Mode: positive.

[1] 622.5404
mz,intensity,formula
95.0867,1,
123.1171,1,
135.1154,2,
245.2270,2,
251.2400,2,
252.2700,5,C17H34N+
263.2361,4,
264.2689,42,C18H34N+
282.2784,7,C18H36NO+
311.2552,2,
319.2600,1,
323.2582,7,C20H35O3+
324.2508,1,
325.2746,51,C20H37O3+
327.2908,7,C20H39O3+
335.2597,7,C21H35O3+
337.2743,57,C21H37O3+
339.2904,9,C21H39O3+
340.3516,2,
351.2895,1,
405.2986,1,
574.5988,2,
586.5949,10,
587.5043,100,C38H67O4+
587.5806,1,
604.6034,91,
605.5125,25,C38H69O5+
622.5406,64,C38H72NO5+ precursor
-> Composition C38H72NO5+; not identified further. Likely class: Glycerolipids. tR 7.4 min.

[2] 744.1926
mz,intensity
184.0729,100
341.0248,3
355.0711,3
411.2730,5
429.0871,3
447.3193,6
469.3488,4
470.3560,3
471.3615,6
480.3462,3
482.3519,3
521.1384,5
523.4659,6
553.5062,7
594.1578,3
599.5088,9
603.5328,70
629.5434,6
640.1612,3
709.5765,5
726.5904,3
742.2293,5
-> Unknown. tR 7.3 min.

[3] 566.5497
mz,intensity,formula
224.2374,1,
236.2379,16,C16H30N+
252.2680,5,C17H34N+
254.2475,2,
264.2690,59,C18H34N+
278.2850,1,
282.2791,9,C18H36NO+
311.2597,3,
518.5305,3,
530.5294,11,C36H68NO+
548.5405,100,C36H70NO2+
566.5510,20,C36H72NO3+ precursor
-> Lipid: Cer 18:1;O2/18:0 (C36H71NO3, [M+H]+). Double-bond positions are not determined. tR 7.3 min.

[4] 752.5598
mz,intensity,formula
119.0861,2,
121.1016,2,
129.0548,2,
131.0862,2,
133.1015,2,
135.1171,1,
147.1172,1,
157.1013,1,
171.1167,1,
175.1481,1,
185.1323,1,
203.1794,6,C15H23+
269.2268,5,C20H29+
287.2372,1,
294.3158,7,C20H40N+
307.3003,6,C21H39O+
312.3267,1,
330.2791,2,
360.1387,1,
361.2744,100,C23H37O3+
392.2931,79,
448.3184,1,
466.3295,4,C23H49NO6P+
484.2831,11,C25H43NO6P+
611.5404,40,C41H71O3+
734.5494,8,C43H77NO6P+
750.1712,4,
752.5590,85,C43H79NO7P+ precursor
-> Lipid PE O-38:5 (C43H78NO7P, [M+H]+); chains and positions are not fixed. tR 7.2 min.

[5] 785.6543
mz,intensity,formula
86.0986,1,
125.0007,4,C2H6O4P+
184.0737,64,C5H15NO4P+
584.5769,1,
726.5132,1,
767.6432,8,C45H88N2O5P+
783.1627,6,
785.6531,100,C45H90N2O6P+ precursor
-> Fragments are those of a sphingomyelin. Mass fits SM 40:2;O2, C45H89N2O6P, as [M+H]+. tR 7.2 min.

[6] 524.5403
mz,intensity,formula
69.0720,1,
83.0856,1,
137.1315,1,
240.2677,1,
256.2633,13,C16H34NO+
268.3002,48,C18H38N+
286.3108,7,C18H40NO+
489.4595,1,
506.5293,37,C34H68NO+
507.4971,1,
522.8884,1,
524.5405,100,C34H70NO2+ precursor
-> C34H70NO2+; most likely C34H69NO2 as [M+H]+. No structure assigned. tR 7.4 min.
Possible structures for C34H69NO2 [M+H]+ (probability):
  N-[(2S,3R)-3-hydroxyoctadecan-2-yl]hexadecanamide, CCCCCCCCCCCCCCCC(=O)NC(C)C(O)CCCCCCCCCCCCCCC 0.30
  something else 0.70

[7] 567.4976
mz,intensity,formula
95.0871,1,
121.1013,1,
211.2061,2,
236.2375,5,
237.2218,2,
237.2402,5,
239.2371,2,
247.2435,1,
252.2698,2,
253.2718,2,
254.2485,1,
257.2473,1,
264.2684,18,
265.2724,17,
282.2805,3,
283.2840,2,
285.2422,21,C17H33O3+
311.2582,32,C19H35O3+
313.2747,37,C19H37O3+
339.2896,22,C21H39O3+
519.5324,2,
531.5305,7,
549.4881,100,C35H65O4+
549.5413,48,
567.4985,45,C35H67O5+ precursor
-> C35H67O5+; most likely C35H66O5 as [M+H]+. No structure assigned. Likely class: Glycerolipids. tR 7.3 min.

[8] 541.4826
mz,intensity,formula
57.0739,1,
71.0905,1,
95.0876,1,
211.2073,1,
239.2384,2,
257.2488,1,
284.2288,2,
285.2424,40,C17H33O3+
313.2744,43,C19H37O3+
523.4722,100,C33H63O4+
541.4872,3,C33H65O5+ precursor
-> C33H65O5+; most likely C33H64O5 as [M+H]+. No structure assigned. Likely class: Glycerolipids. tR 7.3 min.

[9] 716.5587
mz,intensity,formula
184.0727,1,
247.2406,1,
265.2532,1,
280.3026,2,
293.2844,2,
313.2715,1,
327.2901,4,C20H39O3+
338.2195,1,
339.2903,48,C21H39O3+
353.3074,4,C22H41O3+
364.2621,2,
367.3213,1,
378.2777,24,
390.2779,2,
434.3043,1,
462.2965,2,C23H45NO6P+
575.5402,12,C38H71O3+
601.5223,1,
609.2631,1,
617.1850,1,
656.4705,1,
698.5519,2,
714.2836,1,
716.5604,100,C40H79NO7P+ precursor
-> C40H79NO7P+; most likely C40H78NO7P as [M+H]+. No structure assigned. Likely class: Glycerophospholipids. tR 7.3 min.

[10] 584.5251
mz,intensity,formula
71.0889,1,
81.0725,1,
83.0883,1,
95.0874,2,
97.1030,1,
109.1028,1,
121.1021,2,
123.1176,2,
135.1175,2,
137.1328,1,
149.1329,1,
211.2056,2,
219.2108,2,
229.2163,1,
237.2216,3,
239.2371,3,
257.2473,2,
265.2529,2,
285.2429,60,C17H33O3+
310.2791,1,
311.2582,84,C19H35O3+
312.2899,1,
313.2737,85,C19H37O3+
339.2897,62,C21H39O3+
547.7505,3,
549.4868,100,C35H65O4+
567.4984,14,C35H67O5+
584.5245,16,C35H70NO5+ precursor
-> Fragments are those of a diacylglycerol. Mass fits DG 32:1, C35H66O5, as [M+NH4]+. Sum composition; the individual chains are not resolved. tR 7.3 min.

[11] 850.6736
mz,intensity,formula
184.0729,16,C5H15NO4P+
185.0762,1,
463.3420,1,
465.3539,1,C35H45+
491.3680,1,C30H52O3P+
493.3524,1,
517.3449,1,
519.3639,1,C31H52O4P+
533.3833,2,
549.4860,1,C35H65O4+
551.5029,4,C35H67O4+
559.3942,2,
573.4861,1,
575.5036,1,C37H67O4+
577.5189,10,C37H69O4+
579.5249,1,
601.5192,2,C39H69O4+
604.5402,1,
691.5425,1,
719.5816,2,
771.6125,1,
797.6322,1,
815.6506,4,C50H90NO5P+•
832.6841,1,
833.4211,1,
833.6414,1,C50H90O7P+
847.9800,1,
850.6740,100,C50H93NO7P+ precursor
-> ether phosphatidylcholine; PC O-42:5; C50H92NO7P; [M+H]+. Only the total of carbons and double bonds is known. tR 7.5 min.

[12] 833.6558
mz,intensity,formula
576.5038,1,
639.4915,1,
648.5953,1,
650.5844,13,
774.5766,22,C44H82NNaO6P+
830.9834,1,
833.6498,100,C47H91N2NaO6P+ precursor
-> Lipid SM 42:3;O2 (C47H91N2O6P, [M+Na]+); chains and positions are not fixed. tR 7.2 min.

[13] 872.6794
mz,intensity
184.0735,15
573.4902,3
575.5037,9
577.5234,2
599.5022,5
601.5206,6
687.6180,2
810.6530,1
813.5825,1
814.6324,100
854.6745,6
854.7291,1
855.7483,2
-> Unknown. tR 7.3 min.

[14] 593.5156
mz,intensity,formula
109.1016,1,
121.1014,2,
123.1166,1,
135.1163,2,
137.1323,1,
149.1318,2,
237.2195,1,
239.2365,2,
245.2272,3,C18H29+
250.2531,2,
251.2540,2,
262.2524,20,
263.2549,24,
265.2510,2,
280.2634,3,
281.2672,3,
311.2574,24,C19H35O3+
313.2739,47,C19H37O3+
331.2868,1,
337.2738,29,C21H37O3+
338.2754,4,
339.2885,27,C21H39O3+
501.4613,2,
545.5482,2,
557.5496,7,
575.5045,81,C37H67O4+
575.5578,55,
593.5138,100,C37H69O5+ precursor
-> C37H69O5+; most likely C37H68O5 as [M+H]+. No structure assigned. Likely class: Glycerolipids. tR 7.5 min.

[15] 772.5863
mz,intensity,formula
125.0001,2,
184.0744,100,C5H15NO4P+
504.3471,4,
508.3783,2,
631.5683,46,C41H75O4+
713.5422,2,
770.1688,5,
-> Composition C43H83NO8P+; not identified further. Likely class: Glycerophospholipids. tR 7.4 min.

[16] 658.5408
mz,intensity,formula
131.0860,1,
133.1021,1,
159.1172,1,
161.1328,1,
171.1173,1,
173.1323,1,
175.1480,1,
185.1328,1,
201.1639,1,
211.1489,1,
213.1642,1,
215.1802,2,
223.1491,1,
227.1792,3,
239.2377,2,
257.2483,2,
269.2274,2,
283.2429,1,
293.2271,8,C22H29+
311.2374,13,C22H31O+
312.2904,1,
313.2749,100,C19H37O3+
385.2747,23,C25H37O3+
617.1801,2,
623.5037,12,C41H67O4+
641.5139,21,C41H69O5+
658.5413,62,C41H72NO5+ precursor
-> diacylglycerol; DG 16:0_22:6; C41H68O5; [M+NH4]+. tR 7.4 min.

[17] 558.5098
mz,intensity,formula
71.0880,1,
95.0873,1,
211.2060,2,
229.2165,1,
239.2369,2,
257.2472,1,
285.2430,69,C17H33O3+
313.2750,65,C19H37O3+
523.4725,100,C33H63O4+
541.4824,7,C33H65O5+
558.5096,20,C33H68NO5+ precursor
-> Level 3: DG 14:0_16:0 | C33H64O5 | [M+NH4]+. tR 7.2 min.

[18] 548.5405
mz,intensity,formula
95.0884,1,
121.1011,1,
165.0907,1,
224.2381,4,C15H30N+
236.2368,43,C16H30N+
237.2275,1,
252.2671,1,
252.2826,1,
254.2484,7,C16H32NO+
264.2695,18,C18H34N+
268.2989,1,
282.2797,2,
305.1346,1,
306.1420,1,
312.3279,1,
430.3709,2,
490.4312,1,
518.5237,3,
518.5420,1,
530.5303,12,C36H68NO+
546.7980,1,
546.8359,2,
548.5422,100,C36H70NO2+ precursor
-> Ion formula probably C36H70NO2+. This ion alone may not settle the call. tR 7.4 min.

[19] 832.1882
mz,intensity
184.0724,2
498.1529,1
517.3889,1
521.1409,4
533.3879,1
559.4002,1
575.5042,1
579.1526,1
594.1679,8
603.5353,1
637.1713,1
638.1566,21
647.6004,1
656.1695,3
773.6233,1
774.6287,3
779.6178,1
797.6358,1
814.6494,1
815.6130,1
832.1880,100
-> Unassigned. tR 7.4 min.

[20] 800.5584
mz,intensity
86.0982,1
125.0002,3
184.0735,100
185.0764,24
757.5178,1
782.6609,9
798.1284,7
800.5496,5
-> Composition C45H80NNaO7P+; not identified further. Likely class: Glycerophospholipids. This ion alone may not settle the call. tR 7.4 min.

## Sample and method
Organism: Homo sapiens
Study design: Lipidomics of subcutaneous white adipose tissue biopsies from patients carrying different hormone-sensitive lipase (HSL) variants. The design compares wild type, heterozygous and knockout HSL carriers.
Method: QTOF positive mode
Material: white subcutaneous adipose tissue
Title: Metabolomics Workbench ST000662 - GNPS - Lipidomics of hormone-sensitive lipase variants
MassIVE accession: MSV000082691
